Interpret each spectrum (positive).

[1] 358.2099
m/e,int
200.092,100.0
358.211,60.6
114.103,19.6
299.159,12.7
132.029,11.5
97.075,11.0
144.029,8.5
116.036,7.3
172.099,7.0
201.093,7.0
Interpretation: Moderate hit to 3-[[(2S)-1-(4-carbamimidamidobutylamino)-4-methyl-1-oxopentan-2-yl]carbamoyl]oxirane-2-carboxylic acid, CC(C)CC(N=C(O)C1OC1C(=O)O)C(O)=NCCCCNC(=N)N; C15H27N5O5 as [M+H]+. The formula is firmer than the structure. (Organoheterocyclic compounds / Epoxides). Retention time: 1.7 min.
Fragment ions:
- 358.211 = precursor
- 172.099 = C8H14NO3+
- 144.029 = C5H6NO4+
- 114.103 = C5H12N3+
- 97.075 = C5H9N2+

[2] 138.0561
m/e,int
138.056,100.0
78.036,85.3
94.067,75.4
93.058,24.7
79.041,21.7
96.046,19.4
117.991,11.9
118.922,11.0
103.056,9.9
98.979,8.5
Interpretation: Level 3: C7H7NO2 | [M+H]+ | Homarine or isomer | [n+]1(C)ccccc1C(=O)[O-]. Compound class: Organoheterocyclic compounds / Pyridines and derivatives. Retention time: 0.3 min.
Fragment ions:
- 138.056 = precursor
- 94.067 = C6H8N+ (CO2 lost)
- 78.036 = C5H4N+ (C2H4O2 lost)

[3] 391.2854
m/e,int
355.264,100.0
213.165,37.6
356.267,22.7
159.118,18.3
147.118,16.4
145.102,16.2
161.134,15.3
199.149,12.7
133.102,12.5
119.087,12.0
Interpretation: Putatively cholic acid (C24H40O5, [M+H-H2O]+): CC(CCC(=O)O)C1CCC2C3C(O)CC4CC(O)CCC4(C)C3CC(O)C12C Ambiguous: CC(CCC(=O)O)C1CCC2(O)C3C(O)CC4CC(O)CCC4(C)C3CCC12C fits too. (Steroids and steroid derivatives). Retention time: 5.2 min.
Fragment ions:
- 355.264 = C24H35O2+ (2 H2O lost)
- 213.165 = C16H21+
- 199.149 = C15H19+
- 161.134 = C12H17+
- 159.118 = C12H15+
- 147.118 = C11H15+
- 145.102 = C11H13+
- 133.102 = C10H13+
- 119.087 = C9H11+

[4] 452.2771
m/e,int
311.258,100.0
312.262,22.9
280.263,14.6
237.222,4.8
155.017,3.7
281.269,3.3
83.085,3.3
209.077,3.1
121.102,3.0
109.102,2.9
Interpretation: Lipid: LPE 16:1 (C21H42NO7P, [M+H]+). Retention time: 6.0 min.
Fragment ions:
- 311.258 = C19H35O3+
- 237.222 = C16H29O+

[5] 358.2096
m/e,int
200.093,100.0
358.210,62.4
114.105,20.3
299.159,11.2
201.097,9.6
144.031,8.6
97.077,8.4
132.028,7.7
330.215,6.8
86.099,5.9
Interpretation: C15H27N5O5, [M+H]+: 3-[[(2S)-1-(4-carbamimidamidobutylamino)-4-methyl-1-oxopentan-2-yl]carbamoyl]oxirane-2-carboxylic acid or an isomer (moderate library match). CC(C)CC(N=C(O)C1OC1C(=O)O)C(O)=NCCCCNC(=N)N. (Epoxides). Retention time: 2.1 min.
Fragment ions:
- 358.210 = precursor
- 330.215 = C14H28N5O4+ (CO lost)
- 200.093 = C9H14NO4+
- 97.077 = C5H9N2+
- 86.099 = C5H12N+

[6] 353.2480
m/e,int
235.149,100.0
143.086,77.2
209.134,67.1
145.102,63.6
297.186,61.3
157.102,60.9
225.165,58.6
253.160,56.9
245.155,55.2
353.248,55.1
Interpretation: Composition C24H33O2+; not identified further. Class: Steroids and steroid derivatives. (p = 1.00). Retention time: 4.9 min.
Fragment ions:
- 353.248 = precursor
- 297.186 = C20H25O2+ (C4H8 lost)
- 253.160 = C18H21O+
- 245.155 = C16H21O2+
- 235.149 = C18H19+
- 225.165 = C17H21+
- 209.134 = C16H17+
- 157.102 = C12H13+
- 145.102 = C11H13+
- 143.086 = C11H11+

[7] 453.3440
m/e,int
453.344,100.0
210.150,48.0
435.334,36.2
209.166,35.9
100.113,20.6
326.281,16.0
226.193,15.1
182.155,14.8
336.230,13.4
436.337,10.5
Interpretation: Composition C24H45N4O4+; not identified further. Class: Lactams. (p = 1.00). Retention time: 3.4 min.
Fragment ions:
- 453.344 = precursor
- 435.334 = C24H43N4O3+ (H2O lost)
- 336.230 = C18H30N3O3+
- 326.281 = C18H36N3O2+
- 226.193 = C12H24N3O+
- 210.150 = C12H20NO2+
- 209.166 = C12H21N2O+
- 182.155 = C11H20NO+
- 100.113 = C6H14N+

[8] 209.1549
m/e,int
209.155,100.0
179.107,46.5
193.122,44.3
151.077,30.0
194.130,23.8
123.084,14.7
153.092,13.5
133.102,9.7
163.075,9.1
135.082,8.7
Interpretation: C13H21O2+; most likely C13H20O2 as [M+H]+. No structure assigned. Class: Pyrans. (p = 0.96). Retention time: 5.3 min.
Fragment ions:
- 209.155 = precursor
- 193.122 = C12H17O2+ (CH4 lost)
- 179.107 = C11H15O2+ (C2H6 lost)
- 153.092 = C9H13O2+ (C4H8 lost)
- 151.077 = C9H11O2+ (C4H10 lost)
- 135.082 = C9H11O+ (C4H10O lost)
- 133.102 = C10H13+ (C3H8O2 lost)

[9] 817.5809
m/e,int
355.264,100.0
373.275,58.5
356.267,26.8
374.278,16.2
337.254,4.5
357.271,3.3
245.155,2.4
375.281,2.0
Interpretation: Composition C48H81O10+; not identified further. Class: Steroids and steroid derivatives. (p = 1.00). Retention time: 5.2 min.
Possible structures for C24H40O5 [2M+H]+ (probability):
- cholic acid, CC(CCC(=O)O)C1CCC2C3C(O)CC4CC(O)CCC4(C)C3CC(O)C12C: 30%
- none of these: 70%
Fragment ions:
- 373.275 = C24H37O3+
- 355.264 = C24H35O2+
- 337.254 = C24H33O+

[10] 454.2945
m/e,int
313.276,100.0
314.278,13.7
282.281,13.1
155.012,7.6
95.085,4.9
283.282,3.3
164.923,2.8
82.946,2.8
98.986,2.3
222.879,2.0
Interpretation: Fragments are those of a lysophosphatidylethanolamine. Mass fits LPE 16:0, C21H44NO7P, as [M+H]+. Branching and the place of the chain on the backbone are not determined. Retention time: 6.4 min.
Fragment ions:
- 313.276 = C19H37O3+
- 282.281 = C18H36NO+
- 155.012 = C3H8O5P+
- 95.085 = C7H11+

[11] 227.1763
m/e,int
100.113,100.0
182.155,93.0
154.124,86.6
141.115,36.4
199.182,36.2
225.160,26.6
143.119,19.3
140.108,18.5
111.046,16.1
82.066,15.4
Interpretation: Composition C12H23N2O2+; not identified further. (p = 0.94). Retention time: 3.4 min.
Fragment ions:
- 199.182 = C11H23N2O+ (CO lost)
- 182.155 = C11H20NO+ (CH3NO lost)
- 154.124 = C9H16NO+ (C3H7NO lost)
- 143.119 = C7H15N2O+ (C5H8O lost)
- 140.108 = C8H14NO+ (C4H9NO lost)
- 111.046 = C6H7O2+
- 100.113 = C6H14N+
- 82.066 = C5H8N+

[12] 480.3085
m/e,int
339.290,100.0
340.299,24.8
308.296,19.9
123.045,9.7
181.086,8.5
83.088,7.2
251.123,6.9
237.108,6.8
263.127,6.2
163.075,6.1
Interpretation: [M+H]+ of LPE 18:1, C23H46NO7P (rule-based lipid annotation). Retention time: 6.5 min.
Fragment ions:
- 339.290 = C21H39O3+
- 308.296 = C20H38NO+
- 263.127 = C15H19O4+
- 181.086 = C10H13O3+
- 123.045 = C7H7O2+

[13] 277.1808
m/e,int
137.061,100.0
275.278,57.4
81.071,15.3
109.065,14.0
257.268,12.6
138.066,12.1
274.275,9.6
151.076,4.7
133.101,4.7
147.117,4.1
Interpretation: Composition C17H25O3+; not identified further. (p = 1.00). Retention time: 5.3 min.
Fragment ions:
- 151.076 = C9H11O2+
- 147.117 = C11H15+
- 137.061 = C8H9O2+
- 133.101 = C10H13+
- 109.065 = C7H9O+
- 81.071 = C6H9+

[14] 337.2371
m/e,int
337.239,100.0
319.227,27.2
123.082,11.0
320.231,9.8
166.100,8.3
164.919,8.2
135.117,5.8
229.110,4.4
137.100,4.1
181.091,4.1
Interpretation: Composition C20H33O4+; not identified further. (p = 0.93). Retention time: 6.1 min.
Fragment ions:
- 337.239 = precursor
- 319.227 = C20H31O3+ (H2O lost)
- 135.117 = C10H15+
- 123.082 = C8H11O+

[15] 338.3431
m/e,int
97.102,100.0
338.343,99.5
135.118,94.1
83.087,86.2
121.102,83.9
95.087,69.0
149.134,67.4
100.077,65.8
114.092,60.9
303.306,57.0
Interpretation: Composition C22H44NO+; not identified further. Class: Fatty Acyls. (p = 1.00). Retention time: 9.2 min.
Fragment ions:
- 338.343 = precursor
- 303.306 = C22H39+ (H2O + NH3 lost)
- 149.134 = C11H17+
- 135.118 = C10H15+
- 121.102 = C9H13+
- 114.092 = C6H12NO+
- 100.077 = C5H10NO+
- 97.102 = C7H13+
- 95.087 = C7H11+
- 83.087 = C6H11+

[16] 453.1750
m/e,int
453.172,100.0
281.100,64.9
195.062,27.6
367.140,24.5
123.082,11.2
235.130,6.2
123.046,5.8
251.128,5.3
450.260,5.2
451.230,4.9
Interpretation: C20H30NaO10+; most likely C20H30O10 as [M+Na]+. No structure assigned. Class: Carboxylic acids and derivatives. (p = 0.95). Retention time: 5.7 min.
Possible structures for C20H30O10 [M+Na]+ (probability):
- CC1CC(=O)OC(C)CC(=O)OC(C)CC(=O)OC(C)CC(=O)OC(C)CC(=O)O1: 51%
- CCC1OC(=O)C(CC)OC(=O)C(CC)OC(=O)C(CC)OC(=O)C(CC)OC1=O: 4%
- none of these: 45%
Fragment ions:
- 453.172 = precursor
- 281.100 = C12H18NaO6+
- 123.082 = C8H11O+
- 123.046 = C7H7O2+

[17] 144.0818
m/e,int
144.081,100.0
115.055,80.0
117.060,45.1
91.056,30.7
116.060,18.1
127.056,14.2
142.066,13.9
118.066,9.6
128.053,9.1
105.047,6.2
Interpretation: Composition C10H10N+; not identified further. (p = 1.00). Retention time: 1.4 min.
Fragment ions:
- 144.081 = precursor
- 127.056 = C10H7+ (NH3 lost)
- 115.055 = C9H7+ (CH3N lost)
- 91.056 = C7H7+ (C3H3N lost)

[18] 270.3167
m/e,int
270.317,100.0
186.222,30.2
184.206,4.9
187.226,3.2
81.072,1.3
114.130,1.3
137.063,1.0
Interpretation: Composition C18H40N+; not identified further. Class: Organonitrogen compounds. (p = 1.00). Retention time: 6.2 min.
Fragment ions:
- 270.317 = precursor
- 186.222 = C12H28N+ (C6H12 lost)
- 184.206 = C12H26N+ (C6H14 lost)
- 114.130 = C7H16N+

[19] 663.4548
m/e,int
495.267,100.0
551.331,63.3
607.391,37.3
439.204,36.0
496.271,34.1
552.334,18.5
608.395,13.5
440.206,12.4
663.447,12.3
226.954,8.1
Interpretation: C42H63O4P, [M+H]+: Tris(2,4-di-tert-butylphenyl)phosphate or an isomer (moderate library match). CC(C)(C)c1ccc(OP(=O)(Oc2ccc(C(C)(C)C)cc2C(C)(C)C)Oc2ccc(C(C)(C)C)cc2C(C)(C)C)c(C(C)(C)C)c1. Retention time: 11.3 min.
Fragment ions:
- 607.391 = C38H56O4P+ (C4H8 lost)
- 551.331 = C34H48O4P+
- 495.267 = C30H40O4P+
- 439.204 = C26H32O4P+

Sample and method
Source given for the study: fish gut microbiome
MS platform: maXis
Material: gut microbiome culture with seaweed
Method: maXis LC-MS/MS
Dataset: Seaweed Digestion Cultures
